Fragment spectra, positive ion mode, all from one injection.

Spectrum(id="F1", precursor=307.1902, precursor_charge="1+", peak_mz=[95.0854, 107.0856, 109.0648, 119.0855, 121.1012, 133.1010, 135.0802, 145.1011, 155.1067, 159.1167, 185.1327, 187.1117, 243.1744, 247.1694, 261.1851, 271.1693, 289.1794, 307.1899], y=[22, 17, 16, 16, 16, 17, 15, 17, 22, 18, 15, 14, 21, 17, 15, 32, 73, 100], assignment=["C7H11+", "C8H11+", "C7H9O+", "C9H11+", "C9H13+", "C10H13+", "C9H11O+", "C11H13+", "C9H15O2+", "C12H15+", "C14H17+", "C13H15O+", "C17H23O+", "C16H23O2+", "C17H25O2+", "C18H23O2+", "C18H25O3+", "C18H27O4+ (precursor)"])
Call: Composition C18H27O4+; not identified further. It comes off at 8.0 min.

Spectrum(id="F2", precursor=299.1640, precursor_charge="1+", peak_mz=[107.0855, 121.0648, 135.0805, 143.0853, 147.0805, 157.1014, 173.0959, 191.1067, 202.1227, 223.1119, 225.1638, 235.1484, 239.1433, 253.1587, 263.1425, 271.1691, 281.1537, 299.1639], y=[6, 8, 9, 7, 12, 6, 10, 6, 10, 6, 6, 6, 13, 10, 11, 8, 21, 100], assignment=["C8H11+", "C8H9O+", "C9H11O+", "C11H11+", "C10H11O+", "C12H13+", "C12H13O+", "C12H15O2+", "", "C16H15O+", "C17H21+", "C18H19+", "C17H19O+", "C18H21O+", "C19H19O+", "C18H23O2+", "C19H21O2+", "C19H23O3+ (precursor)"])
Call: Composition C19H23O3+; not identified further. It comes off at 8.0 min.

Spectrum(id="F3", precursor=263.1641, precursor_charge="1+", peak_mz=[107.0855, 119.0854, 133.1011, 135.0805, 145.1012, 147.0803, 157.1012, 159.1169, 161.0960, 185.1324, 189.0905, 199.1484, 203.1430, 207.1015, 217.1586, 227.1431, 245.1537, 263.1638], y=[8, 11, 10, 6, 7, 12, 8, 12, 13, 8, 10, 8, 14, 8, 11, 8, 26, 100], assignment=["C8H11+", "C9H11+", "C10H13+", "C9H11O+", "C11H13+", "C10H11O+", "C12H13+", "C12H15+", "C11H13O+", "C14H17+", "C12H13O2+", "C15H19+", "C14H19O+", "", "C15H21O+", "C16H19O+", "C16H21O2+", "C16H23O3+ (precursor)"])
Call: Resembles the [M+H]+ spectrum of parthenolide (C=C1C(=O)OC2C1CCC(C)=CCCC1(C)OC21, m/z 249.1485); the precursor differs by +CH2. (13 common, 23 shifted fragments) Formula C16H22O3, [M+H]+. Most simply one more CH2 (methylated form or homolog), position undetermined. The scaffold is a hypothesis. It comes off at 8.0 min.

Spectrum(id="F4", precursor=303.1588, precursor_charge="1+", peak_mz=[107.0854, 123.0805, 145.1015, 157.1013, 159.1169, 161.0962, 171.1170, 173.0960, 197.1322, 201.1271, 211.1480, 225.1275, 239.1425, 243.1377, 257.1535, 285.1486, 285.1848, 303.1587], y=[11, 11, 11, 14, 15, 11, 15, 11, 13, 11, 11, 11, 15, 16, 29, 33, 33, 100], assignment=["C8H11+", "C8H11O+", "C11H13+", "C12H13+", "C12H15+", "C11H13O+", "C13H15+", "C12H13O+", "C15H17+", "C14H17O+", "C16H19+", "C16H17O+", "C17H19O+", "C16H19O2+", "C17H21O2+", "C18H21O3+", "", "C18H23O4+ (precursor)"])
Call: Composition C18H23O4+; not identified further. It comes off at 8.0 min.

Spectrum(id="F5", precursor=359.2063, precursor_charge="1+", peak_mz=[143.0855, 157.1012, 167.0855, 171.1169, 183.0806, 185.0961, 199.1117, 203.1068, 209.0961, 217.1224, 227.1067, 231.1381, 245.1173, 249.1480, 259.1329, 277.1435, 291.1591, 309.1701], y=[9, 18, 13, 8, 7, 38, 57, 10, 15, 38, 92, 24, 100, 11, 54, 92, 40, 8], assignment=["C11H11+", "C12H13+", "C13H11+", "C13H15+", "C13H11O+", "C13H13O+", "", "", "", "", "C15H15O2+", "C15H19O2+", "C15H17O3+", "C15H21O3+", "C16H19O3+", "C16H21O4+", "C17H23O4+", "C17H25O5+"])
Call: Likely formula C18H30O7 ([M+H]+, ion C18H31O7+). It comes off at 8.1 min.

Spectrum(id="F6", precursor=278.2114, precursor_charge="1+", peak_mz=[95.0855, 107.0855, 121.1012, 135.1168, 137.1324, 140.1069, 145.1011, 151.1117, 159.1168, 161.1325, 163.1119, 175.1481, 177.1637, 201.1637, 219.1744, 236.2009, 260.2010, 278.2115], y=[5, 6, 5, 8, 5, 5, 6, 8, 4, 12, 5, 4, 4, 16, 25, 35, 4, 100], assignment=["C7H11+", "C8H11+", "C9H13+", "C10H15+", "C10H17+", "C8H14NO+", "C11H13+", "C10H15O+", "C12H15+", "C12H17+", "C11H15O+", "C13H19+", "C13H21+", "C15H21+", "C15H23O+", "C15H26NO+", "C17H26NO+", "C17H28NO2+ (precursor)"])
Call: Likely formula C17H27NO2 ([M+H]+, ion C17H28NO2+). It comes off at 8.1 min.

Spectrum(id="F7", precursor=275.1641, precursor_charge="1+", peak_mz=[119.0857, 145.1014, 157.1014, 159.1171, 171.1168, 173.0965, 173.1328, 187.1116, 197.1328, 201.1275, 210.9502, 211.1480, 215.1438, 219.1011, 229.1591, 257.1173, 257.1539, 275.1644], y=[14, 14, 12, 13, 15, 14, 13, 15, 14, 14, 16, 13, 20, 16, 20, 20, 34, 100], assignment=["C9H11+", "C11H13+", "C12H13+", "C12H15+", "C13H15+", "C12H13O+", "C13H17+", "C13H15O+", "C15H17+", "C14H17O+", "", "C16H19+", "C15H19O+", "C13H15O3+", "C16H21O+", "", "C17H21O2+", "C17H23O3+ (precursor)"])
Call: Composition C17H23O3+; not identified further. May be an in-source fragment. It comes off at 8.1 min.

Spectrum(id="F8", precursor=309.1689, precursor_charge="1+", peak_mz=[95.0856, 107.0856, 109.1012, 121.1011, 133.1012, 157.1014, 171.1169, 199.1121, 217.1227, 227.1069, 231.1381, 245.1174, 273.1856, 277.1436, 291.1599, 291.1965, 292.1628, 309.1686], y=[11, 11, 11, 14, 12, 11, 10, 15, 17, 13, 16, 22, 10, 17, 10, 20, 18, 100], assignment=["C7H11+", "C8H11+", "C8H13+", "C9H13+", "C10H13+", "C12H13+", "C13H15+", "C14H15O+", "C14H17O2+", "C15H15O2+", "C15H19O2+", "C15H17O3+", "", "C16H21O4+", "C17H23O4+", "", "", "C17H25O5+ (precursor)"])
Call: Composition C17H25O5+; not identified further. It comes off at 8.1 min.

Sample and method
Source given for the study: environmental samples
Instrument: Q Exactive
Preparation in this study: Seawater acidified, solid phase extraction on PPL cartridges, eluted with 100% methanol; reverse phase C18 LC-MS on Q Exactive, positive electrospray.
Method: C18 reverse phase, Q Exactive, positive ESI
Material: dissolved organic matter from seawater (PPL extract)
Setting: oxycline
Extract: solid phase extraction (PPL), methanol
Title: Lab ETNP 2017 and 2018
Keywords: DOM, marine metabolomes
Accession: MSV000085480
